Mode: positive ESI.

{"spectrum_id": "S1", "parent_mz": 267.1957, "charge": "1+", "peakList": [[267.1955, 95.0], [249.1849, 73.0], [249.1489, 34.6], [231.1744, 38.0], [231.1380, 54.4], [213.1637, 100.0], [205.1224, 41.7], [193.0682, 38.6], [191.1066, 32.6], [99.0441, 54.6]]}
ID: Ion formula C16H27O3+; adduct and structure open. Confidence 1.00. RT 7.5 min.
Assigned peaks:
267.1955 C16H27O3+ precursor
249.1849 C16H25O2+ (loss of H2O)
231.1744 C16H23O+ (loss of 2 H2O)
213.1637 C16H21+ (loss of 3 H2O)
205.1224 C13H17O2+ (loss of C3H10O)
99.0441 C5H7O2+

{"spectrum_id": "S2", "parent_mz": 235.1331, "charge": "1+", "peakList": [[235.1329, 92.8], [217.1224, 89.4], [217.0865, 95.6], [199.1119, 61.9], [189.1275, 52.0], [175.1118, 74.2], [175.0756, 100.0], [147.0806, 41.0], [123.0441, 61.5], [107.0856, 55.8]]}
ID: Ion formula C14H19O3+; adduct and structure open. Confidence 1.00. RT 7.0 min.
Assigned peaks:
235.1329 C14H19O3+ precursor
217.1224 C14H17O2+ (loss of H2O)
199.1119 C14H15O+ (loss of 2 H2O)
189.1275 C13H17O+ (loss of CH2O2)
175.1118 C12H15O+ (loss of C2H4O2)
175.0756 C11H11O2+ (loss of C3H8O)
147.0806 C10H11O+ (loss of C4H8O2)
123.0441 C7H7O2+
107.0856 C8H11+

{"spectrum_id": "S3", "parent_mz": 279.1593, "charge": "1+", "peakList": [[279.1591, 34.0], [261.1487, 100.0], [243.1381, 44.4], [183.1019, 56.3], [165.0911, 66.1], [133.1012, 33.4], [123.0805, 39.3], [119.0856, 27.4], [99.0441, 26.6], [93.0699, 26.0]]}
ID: Ion formula C16H23O4+; adduct and structure open. Confidence 1.00. RT 7.4 min.
Assigned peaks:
279.1591 C16H23O4+ precursor
261.1487 C16H21O3+ (loss of H2O)
243.1381 C16H19O2+ (loss of 2 H2O)
183.1019 C10H15O3+ (loss of C6H8O)
119.0856 C9H11+
99.0441 C5H7O2+
93.0699 C7H9+

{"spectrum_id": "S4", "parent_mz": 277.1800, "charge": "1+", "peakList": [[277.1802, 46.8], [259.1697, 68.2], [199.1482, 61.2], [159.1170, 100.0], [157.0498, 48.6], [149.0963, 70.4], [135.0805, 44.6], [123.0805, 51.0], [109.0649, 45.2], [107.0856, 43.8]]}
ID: Ion formula C17H25O3+; adduct and structure open. Confidence 1.00. RT 7.2 min.
Assigned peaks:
277.1802 C17H25O3+ precursor
259.1697 C17H23O2+ (loss of H2O)
199.1482 C15H19+ (loss of C2H6O3)
159.1170 C12H15+
109.0649 C7H9O+
107.0856 C8H11+

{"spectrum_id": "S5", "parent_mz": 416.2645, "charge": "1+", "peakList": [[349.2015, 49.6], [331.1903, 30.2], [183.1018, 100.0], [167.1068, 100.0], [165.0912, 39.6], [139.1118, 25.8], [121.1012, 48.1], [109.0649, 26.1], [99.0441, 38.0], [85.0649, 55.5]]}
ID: Ion C21H38NO7+, likely [M+NH4]+ of C21H34O7; structure open. Confidence 0.99. RT 7.4 min.
Assigned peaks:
349.2015 C20H29O5+ (loss of CH9NO2)
331.1903 C20H27O4+ (loss of CH11NO3)
183.1018 C10H15O3+
139.1118 C9H15O+
109.0649 C7H9O+
99.0441 C5H7O2+
85.0649 C5H9O+

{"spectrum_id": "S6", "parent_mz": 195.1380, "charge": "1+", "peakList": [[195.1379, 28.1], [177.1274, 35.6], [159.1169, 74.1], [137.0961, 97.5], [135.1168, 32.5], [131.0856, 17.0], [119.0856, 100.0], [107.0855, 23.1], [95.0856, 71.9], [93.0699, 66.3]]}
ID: Ion formula C12H19O2+; adduct and structure open. Confidence 1.00. RT 7.4 min.
Assigned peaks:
195.1379 C12H19O2+ precursor
177.1274 C12H17O+ (loss of H2O)
159.1169 C12H15+ (loss of 2 H2O)
137.0961 C9H13O+ (loss of C3H6O)
135.1168 C10H15+ (loss of C2H4O2)
131.0856 C10H11+ (loss of C2H8O2)
119.0856 C9H11+ (loss of C3H8O2)
107.0855 C8H11+ (loss of C4H8O2)
95.0856 C7H11+
93.0699 C7H9+

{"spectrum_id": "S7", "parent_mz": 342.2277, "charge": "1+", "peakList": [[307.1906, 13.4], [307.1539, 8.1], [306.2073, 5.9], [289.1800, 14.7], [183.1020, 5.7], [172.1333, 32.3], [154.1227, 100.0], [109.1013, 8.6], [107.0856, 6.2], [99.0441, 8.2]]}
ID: Ion formula C18H32NO5+; adduct and structure open. Confidence 0.99. RT 7.3 min.
Assigned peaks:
307.1906 C18H27O4+ (loss of H2O + NH3)
306.2073 C18H28NO3+ (loss of 2 H2O)
289.1800 C18H25O3+ (loss of 2 H2O + NH3)
183.1020 C10H15O3+
172.1333 C9H18NO2+
154.1227 C9H16NO+
109.1013 C8H13+
107.0856 C8H11+
99.0441 C5H7O2+

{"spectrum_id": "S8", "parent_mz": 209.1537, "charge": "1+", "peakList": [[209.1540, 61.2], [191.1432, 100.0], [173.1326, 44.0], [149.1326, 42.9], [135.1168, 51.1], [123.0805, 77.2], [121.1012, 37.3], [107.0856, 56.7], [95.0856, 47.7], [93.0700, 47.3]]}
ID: Ion formula C13H21O2+; adduct and structure open. Confidence 1.00. RT 7.5 min.
Assigned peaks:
209.1540 C13H21O2+ precursor
191.1432 C13H19O+ (loss of H2O)
173.1326 C13H17+ (loss of 2 H2O)
149.1326 C11H17+ (loss of C2H4O2)
135.1168 C10H15+ (loss of C3H6O2)
107.0856 C8H11+
95.0856 C7H11+
93.0700 C7H9+

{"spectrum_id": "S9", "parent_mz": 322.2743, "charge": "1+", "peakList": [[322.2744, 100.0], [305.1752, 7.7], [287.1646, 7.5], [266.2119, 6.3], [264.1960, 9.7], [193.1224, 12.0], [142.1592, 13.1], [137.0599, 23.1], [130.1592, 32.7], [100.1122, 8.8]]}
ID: Ion formula C20H36NO2+; adduct and structure open. Confidence 1.00. RT 7.5 min.
Assigned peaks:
322.2744 C20H36NO2+ precursor
266.2119 C16H28NO2+ (loss of C4H8)
264.1960 C16H26NO2+ (loss of C4H10)
193.1224 C12H17O2+
142.1592 C9H20N+
137.0599 C8H9O2+
130.1592 C8H20N+
100.1122 C6H14N+

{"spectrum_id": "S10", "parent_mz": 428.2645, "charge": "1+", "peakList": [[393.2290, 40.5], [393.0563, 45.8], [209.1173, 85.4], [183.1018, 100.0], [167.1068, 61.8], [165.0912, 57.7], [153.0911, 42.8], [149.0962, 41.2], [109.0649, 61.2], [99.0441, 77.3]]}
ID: Ion formula C22H38NO7+; adduct and structure open. Confidence 0.99. RT 7.3 min.
Assigned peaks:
209.1173 C12H17O3+
183.1018 C10H15O3+
153.0911 C9H13O2+
109.0649 C7H9O+
99.0441 C5H7O2+

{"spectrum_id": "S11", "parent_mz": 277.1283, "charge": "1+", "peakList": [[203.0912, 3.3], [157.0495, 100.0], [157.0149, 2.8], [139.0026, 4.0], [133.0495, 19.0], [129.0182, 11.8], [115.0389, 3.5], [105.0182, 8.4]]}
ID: Level 2: Triethyl citrate | C12H20O7 | [M+H]+ | CCOC(=O)CC(O)(CC(=O)OCC)C(=O)OCC. RT 7.0 min.
Assigned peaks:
203.0912 C9H15O5+ (loss of C3H6O2)
157.0495 C7H9O4+
133.0495 C5H9O4+
129.0182 C5H5O4+
115.0389 C5H7O3+
105.0182 C3H5O4+

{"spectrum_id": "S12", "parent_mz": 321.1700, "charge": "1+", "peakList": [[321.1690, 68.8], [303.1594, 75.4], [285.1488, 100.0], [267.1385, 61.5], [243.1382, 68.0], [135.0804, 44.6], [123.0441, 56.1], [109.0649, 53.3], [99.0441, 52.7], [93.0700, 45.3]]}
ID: Ion C18H25O5+, likely [M+H]+ of C18H24O5; structure open. Confidence 0.72. RT 7.0 min.
Assigned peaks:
321.1690 C18H25O5+ precursor
303.1594 C18H23O4+ (loss of H2O)
285.1488 C18H21O3+ (loss of 2 H2O)
267.1385 C18H19O2+ (loss of 3 H2O)
243.1382 C16H19O2+ (loss of C2H6O3)
123.0441 C7H7O2+
109.0649 C7H9O+
99.0441 C5H7O2+
93.0700 C7H9+

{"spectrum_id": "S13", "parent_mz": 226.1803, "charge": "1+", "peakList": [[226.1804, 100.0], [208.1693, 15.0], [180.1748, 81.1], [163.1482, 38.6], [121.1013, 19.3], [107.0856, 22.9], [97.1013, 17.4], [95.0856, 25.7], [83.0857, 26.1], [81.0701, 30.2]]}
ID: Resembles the [M+H-H2O]+ spectrum of Brassylic acid (O=C(O)CCCCCCCCCCCC(=O)O, m/z 227.1642); the precursor differs by +HN -O. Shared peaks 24, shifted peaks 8. That gives C13H24NO2+. Likely change: O replaced by NH (such as acid to amide). The formula is firmer than the structure. RT 7.5 min.
Assigned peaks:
226.1804 C13H24NO2+ precursor
208.1693 C13H22NO+ (loss of H2O)
180.1748 C12H22N+ (loss of CH2O2)
163.1482 C12H19+ (loss of CH5NO2)
107.0856 C8H11+
97.1013 C7H13+
95.0856 C7H11+
83.0857 C6H11+
81.0701 C6H9+

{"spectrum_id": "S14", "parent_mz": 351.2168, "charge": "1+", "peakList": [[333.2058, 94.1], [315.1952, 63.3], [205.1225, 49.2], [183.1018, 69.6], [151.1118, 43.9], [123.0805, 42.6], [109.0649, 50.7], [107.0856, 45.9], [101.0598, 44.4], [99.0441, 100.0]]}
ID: Ion formula C20H31O5+; adduct and structure open. Confidence 1.00. RT 7.3 min.
Assigned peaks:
333.2058 C20H29O4+ (loss of H2O)
315.1952 C20H27O3+ (loss of 2 H2O)
205.1225 C13H17O2+
183.1018 C10H15O3+
151.1118 C10H15O+
109.0649 C7H9O+
107.0856 C8H11+
101.0598 C5H9O2+
99.0441 C5H7O2+

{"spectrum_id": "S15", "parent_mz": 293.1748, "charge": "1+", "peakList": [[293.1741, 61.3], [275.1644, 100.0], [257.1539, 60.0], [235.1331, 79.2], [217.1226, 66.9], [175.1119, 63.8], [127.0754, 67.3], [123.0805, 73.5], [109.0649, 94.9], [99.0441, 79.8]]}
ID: Ion formula C17H25O4+; adduct and structure open. Confidence 1.00. RT 7.1 min.
Assigned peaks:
293.1741 C17H25O4+ precursor
275.1644 C17H23O3+ (loss of H2O)
257.1539 C17H21O2+ (loss of 2 H2O)
235.1331 C14H19O3+ (loss of C3H6O)
217.1226 C14H17O2+ (loss of C3H8O2)
175.1119 C12H15O+
127.0754 C7H11O2+
109.0649 C7H9O+
99.0441 C5H7O2+

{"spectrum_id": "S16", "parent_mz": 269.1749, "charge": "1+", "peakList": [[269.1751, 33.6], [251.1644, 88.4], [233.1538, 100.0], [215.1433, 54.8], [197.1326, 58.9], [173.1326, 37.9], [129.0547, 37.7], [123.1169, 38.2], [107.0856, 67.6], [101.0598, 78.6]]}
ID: Ion formula C15H25O4+; adduct and structure open. Confidence 1.00. RT 7.2 min.
Assigned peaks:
269.1751 C15H25O4+ precursor
251.1644 C15H23O3+ (loss of H2O)
233.1538 C15H21O2+ (loss of 2 H2O)
215.1433 C15H19O+ (loss of 3 H2O)
197.1326 C15H17+ (loss of H8O4)
173.1326 C13H17+ (loss of C2H8O4)
129.0547 C6H9O3+
123.1169 C9H15+
107.0856 C8H11+
101.0598 C5H9O2+

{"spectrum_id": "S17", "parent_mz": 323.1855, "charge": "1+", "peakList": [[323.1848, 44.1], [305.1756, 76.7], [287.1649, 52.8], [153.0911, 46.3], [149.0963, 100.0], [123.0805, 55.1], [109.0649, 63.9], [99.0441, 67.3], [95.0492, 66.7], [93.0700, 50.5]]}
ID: Ion formula C18H27O5+; adduct and structure open. Confidence 0.98. RT 7.1 min.
Assigned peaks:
323.1848 C18H27O5+ precursor
305.1756 C18H25O4+ (loss of H2O)
287.1649 C18H23O3+ (loss of 2 H2O)
153.0911 C9H13O2+
109.0649 C7H9O+
99.0441 C5H7O2+
95.0492 C6H7O+
93.0700 C7H9+

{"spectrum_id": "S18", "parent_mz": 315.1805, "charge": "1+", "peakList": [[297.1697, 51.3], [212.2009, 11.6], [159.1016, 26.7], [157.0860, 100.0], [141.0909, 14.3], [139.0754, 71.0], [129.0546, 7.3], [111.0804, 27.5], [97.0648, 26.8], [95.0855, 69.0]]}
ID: Ion formula C16H27O6+; adduct and structure open. Confidence 1.00. RT 7.3 min.
Assigned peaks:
297.1697 C16H25O5+ (loss of H2O)
159.1016 C8H15O3+
157.0860 C8H13O3+
141.0909 C8H13O2+
139.0754 C8H11O2+
129.0546 C6H9O3+
111.0804 C7H11O+
97.0648 C6H9O+
95.0855 C7H11+

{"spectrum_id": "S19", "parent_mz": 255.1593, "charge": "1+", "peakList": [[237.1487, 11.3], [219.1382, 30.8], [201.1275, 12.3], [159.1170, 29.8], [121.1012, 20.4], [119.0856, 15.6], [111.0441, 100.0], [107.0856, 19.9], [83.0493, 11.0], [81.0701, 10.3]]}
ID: Ion C14H23O4+, likely [M+H]+ of C14H22O4; structure open. Confidence 0.96. RT 7.1 min.
Assigned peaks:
237.1487 C14H21O3+ (loss of H2O)
219.1382 C14H19O2+ (loss of 2 H2O)
201.1275 C14H17O+ (loss of 3 H2O)
159.1170 C12H15+ (loss of C2H8O4)
119.0856 C9H11+
111.0441 C6H7O2+
107.0856 C8H11+
83.0493 C5H7O+
81.0701 C6H9+

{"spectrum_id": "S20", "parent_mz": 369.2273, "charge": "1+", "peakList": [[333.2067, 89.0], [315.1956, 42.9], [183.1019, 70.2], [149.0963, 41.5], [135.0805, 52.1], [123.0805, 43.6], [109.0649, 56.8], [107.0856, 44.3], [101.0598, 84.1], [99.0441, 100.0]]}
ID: Ion formula C20H33O6+; adduct and structure open. Confidence 0.96. RT 7.3 min.
Assigned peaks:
333.2067 C20H29O4+ (loss of 2 H2O)
315.1956 C20H27O3+ (loss of 3 H2O)
183.1019 C10H15O3+
109.0649 C7H9O+
107.0856 C8H11+
101.0598 C5H9O2+
99.0441 C5H7O2+

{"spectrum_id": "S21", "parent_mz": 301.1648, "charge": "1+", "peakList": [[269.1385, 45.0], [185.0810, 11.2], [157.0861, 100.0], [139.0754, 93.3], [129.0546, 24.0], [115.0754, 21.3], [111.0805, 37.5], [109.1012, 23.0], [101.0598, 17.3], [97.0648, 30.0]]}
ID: Ion formula C15H25O6+; adduct and structure open. Confidence 1.00. RT 7.4 min.
Assigned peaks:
269.1385 C14H21O5+ (loss of CH4O)
185.0810 C9H13O4+
157.0861 C8H13O3+
139.0754 C8H11O2+
129.0546 C6H9O3+
115.0754 C6H11O2+
111.0805 C7H11O+
109.1012 C8H13+
101.0598 C5H9O2+
97.0648 C6H9O+

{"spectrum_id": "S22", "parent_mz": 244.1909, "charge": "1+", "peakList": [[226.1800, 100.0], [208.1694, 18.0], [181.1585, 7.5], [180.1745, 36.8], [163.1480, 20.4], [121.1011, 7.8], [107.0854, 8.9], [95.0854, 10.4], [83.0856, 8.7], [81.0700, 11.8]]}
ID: Ion C13H26NO3+, likely [M+H]+ of C13H25NO3; structure open. Confidence 0.98. RT 7.5 min.
Assigned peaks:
226.1800 C13H24NO2+ (loss of H2O)
208.1694 C13H22NO+ (loss of 2 H2O)
181.1585 C12H21O+ (loss of CH5NO2)
180.1745 C12H22N+ (loss of CH2O2 + H2O)
163.1480 C12H19+ (loss of CH7NO3)
107.0854 C8H11+
95.0854 C7H11+
83.0856 C6H11+
81.0700 C6H9+
Candidates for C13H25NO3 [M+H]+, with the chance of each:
0.21 13-amino-13-oxotridecanoic acid, NC(=O)CCCCCCCCCCCC(=O)O (in silico)
0.79 something else

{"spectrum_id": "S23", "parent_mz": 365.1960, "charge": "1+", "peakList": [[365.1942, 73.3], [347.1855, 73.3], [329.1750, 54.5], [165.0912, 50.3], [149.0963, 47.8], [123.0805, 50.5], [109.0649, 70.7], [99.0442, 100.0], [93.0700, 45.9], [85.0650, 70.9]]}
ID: Ion formula C20H29O6+; adduct and structure open. Confidence 1.00. RT 7.3 min.
Assigned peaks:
365.1942 C20H29O6+ precursor
347.1855 C20H27O5+ (loss of H2O)
329.1750 C20H25O4+ (loss of 2 H2O)
109.0649 C7H9O+
99.0442 C5H7O2+
93.0700 C7H9+
85.0650 C5H9O+

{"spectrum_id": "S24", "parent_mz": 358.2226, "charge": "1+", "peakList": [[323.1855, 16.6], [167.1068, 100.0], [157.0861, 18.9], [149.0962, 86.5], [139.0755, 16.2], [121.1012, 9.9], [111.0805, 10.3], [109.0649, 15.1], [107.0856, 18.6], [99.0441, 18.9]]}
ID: Ion formula C18H32NO6+; adduct and structure open. Confidence 1.00. RT 7.1 min.
Assigned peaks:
323.1855 C18H27O5+ (loss of H2O + NH3)
157.0861 C8H13O3+
139.0755 C8H11O2+
111.0805 C7H11O+
109.0649 C7H9O+
107.0856 C8H11+
99.0441 C5H7O2+

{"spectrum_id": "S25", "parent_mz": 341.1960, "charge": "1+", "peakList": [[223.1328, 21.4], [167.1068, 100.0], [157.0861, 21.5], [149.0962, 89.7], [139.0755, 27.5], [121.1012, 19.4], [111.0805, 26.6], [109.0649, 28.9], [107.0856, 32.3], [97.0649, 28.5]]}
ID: Ion formula C18H29O6+; adduct and structure open. Confidence 1.00. RT 7.1 min.
Assigned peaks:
223.1328 C13H19O3+
157.0861 C8H13O3+
139.0755 C8H11O2+
111.0805 C7H11O+
109.0649 C7H9O+
107.0856 C8H11+
97.0649 C6H9O+

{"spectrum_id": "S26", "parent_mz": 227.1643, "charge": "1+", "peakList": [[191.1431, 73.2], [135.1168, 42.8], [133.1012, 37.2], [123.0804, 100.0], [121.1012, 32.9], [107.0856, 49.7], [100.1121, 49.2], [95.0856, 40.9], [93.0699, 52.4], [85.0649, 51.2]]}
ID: Ion C13H23O3+, likely [M+H]+ of C13H22O3; structure open. Confidence 0.96. RT 7.4 min.
Assigned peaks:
191.1431 C13H19O+ (loss of 2 H2O)
135.1168 C10H15+ (loss of C3H8O3)
107.0856 C8H11+
95.0856 C7H11+
93.0699 C7H9+
85.0649 C5H9O+

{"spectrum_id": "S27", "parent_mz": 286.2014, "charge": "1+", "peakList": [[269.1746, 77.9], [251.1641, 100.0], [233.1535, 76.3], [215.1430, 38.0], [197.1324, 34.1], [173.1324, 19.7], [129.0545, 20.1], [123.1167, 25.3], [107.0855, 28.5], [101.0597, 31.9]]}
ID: Ion C15H28NO4+, likely [M+NH4]+ of C15H24O4; structure open. Confidence 0.98. RT 7.1 min.
Assigned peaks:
269.1746 C15H25O4+ (loss of NH3)
251.1641 C15H23O3+ (loss of H2O + NH3)
233.1535 C15H21O2+ (loss of 2 H2O + NH3)
215.1430 C15H19O+ (loss of H9NO3)
197.1324 C15H17+ (loss of H11NO4)
173.1324 C13H17+
129.0545 C6H9O3+
123.1167 C9H15+
107.0855 C8H11+
101.0597 C5H9O2+

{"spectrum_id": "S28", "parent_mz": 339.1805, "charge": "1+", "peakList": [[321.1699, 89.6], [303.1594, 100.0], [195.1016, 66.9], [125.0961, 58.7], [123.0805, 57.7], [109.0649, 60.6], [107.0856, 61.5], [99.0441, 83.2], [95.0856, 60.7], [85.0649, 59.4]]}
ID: Ion formula C18H27O6+; adduct and structure open. Confidence 0.99. RT 7.4 min.
Assigned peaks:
321.1699 C18H25O5+ (loss of H2O)
303.1594 C18H23O4+ (loss of 2 H2O)
195.1016 C11H15O3+
125.0961 C8H13O+
109.0649 C7H9O+
107.0856 C8H11+
99.0441 C5H7O2+
95.0856 C7H11+
85.0649 C5H9O+

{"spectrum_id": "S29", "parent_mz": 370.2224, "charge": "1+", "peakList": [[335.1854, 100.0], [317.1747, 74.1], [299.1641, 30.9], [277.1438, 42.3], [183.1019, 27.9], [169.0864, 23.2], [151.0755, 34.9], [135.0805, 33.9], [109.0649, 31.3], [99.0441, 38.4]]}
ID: Ion formula C19H32NO6+; adduct and structure open. Confidence 1.00. RT 7.0 min.
Assigned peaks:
335.1854 C19H27O5+ (loss of H2O + NH3)
317.1747 C19H25O4+ (loss of 2 H2O + NH3)
299.1641 C19H23O3+ (loss of H9NO3)
277.1438 C16H21O4+ (loss of C3H11NO2)
183.1019 C10H15O3+
169.0864 C9H13O3+
151.0755 C9H11O2+
109.0649 C7H9O+
99.0441 C5H7O2+

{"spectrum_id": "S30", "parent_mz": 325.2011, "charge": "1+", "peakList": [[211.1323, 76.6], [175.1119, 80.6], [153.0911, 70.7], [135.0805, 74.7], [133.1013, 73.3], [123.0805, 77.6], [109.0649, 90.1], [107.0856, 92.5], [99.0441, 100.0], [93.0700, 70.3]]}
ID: Ion formula C18H29O5+; adduct and structure open. Confidence 0.97. RT 7.2 min.
Assigned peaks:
211.1323 C12H19O3+
175.1119 C12H15O+
153.0911 C9H13O2+
109.0649 C7H9O+
107.0856 C8H11+
99.0441 C5H7O2+
93.0700 C7H9+

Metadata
Source given for the study: environmental samples
Acquired on: Q Exactive
Study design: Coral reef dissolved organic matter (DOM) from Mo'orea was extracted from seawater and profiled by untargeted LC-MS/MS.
Method: Q Exactive LC-MS/MS, PPL extract
Setting: coral reef, Mo'orea
Material: seawater DOM (PPL extract)
Project: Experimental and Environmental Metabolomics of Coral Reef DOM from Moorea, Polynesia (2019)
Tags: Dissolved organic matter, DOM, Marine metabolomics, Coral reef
